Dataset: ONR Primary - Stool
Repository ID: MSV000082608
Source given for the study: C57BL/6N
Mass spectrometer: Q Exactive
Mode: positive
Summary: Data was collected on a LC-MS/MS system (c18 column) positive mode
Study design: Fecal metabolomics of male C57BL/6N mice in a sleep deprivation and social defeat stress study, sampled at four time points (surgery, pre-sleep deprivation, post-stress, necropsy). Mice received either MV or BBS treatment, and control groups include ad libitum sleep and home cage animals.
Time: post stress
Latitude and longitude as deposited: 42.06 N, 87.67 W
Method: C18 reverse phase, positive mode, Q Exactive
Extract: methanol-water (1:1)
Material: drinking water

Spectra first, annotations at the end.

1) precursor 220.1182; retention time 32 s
vs (>50%): [90.0550 [C3H8NO2+]]
s (15-50%): [179.9801,184.0963 [C9H14NO3+ (2 H2O lost)],197.9913,202.1071 [C9H16NO4+ (H2O lost)],220.1177 [precursor]]
m (4-15%): [100.0241,116.0339 [C4H6NO3+],174.9374,190.9527]
2) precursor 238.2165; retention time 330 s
vs (>50%): [238.2163 [precursor]]
s (15-50%): [126.0914 [C7H12NO+]]
m (4-15%): [133.0708]
w (<4%): [129.9036]
3) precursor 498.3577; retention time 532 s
vs (>50%): [107.0492 [C7H7O+],163.1118 [C11H15O+]]
s (15-50%): [191.1057 [C12H15O2+],219.1745 [C15H23O+],247.1692 [C16H23O2+],285.1486 [C18H21O3+]]
m (4-15%): [57.0702 [C4H9+],341.2122,369.2046 [C23H29O4+],391.8470]
4) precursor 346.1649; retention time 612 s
vs (>50%): [193.0132 [C9H5O5+]]
s (15-50%): [305.1376 [C17H21O5+ (C2H3N lost)]]
m (4-15%): [57.0704 [C4H9+],71.0859 [C5H11+],194.0164]

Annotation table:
1 (220.1182): Ion C9H18NO5+, likely [M+H]+ of C9H17NO5; structure open.
Chance of each structure for C9H17NO5 [M+H]+: 17% pantothenic acid, CC(C)(CO)C(O)C(=O)NCCC(=O)O; 4% CC(C)(CO)C(O)C(=O)OCCC(N)=O; 79% none of these
2 (238.2165): Ion formula C15H28NO+; adduct and structure open.
3 (498.3577): Ion formula C31H48NO4+; adduct and structure open.
4 (346.1649): The ion is best explained as C19H24NO5+.
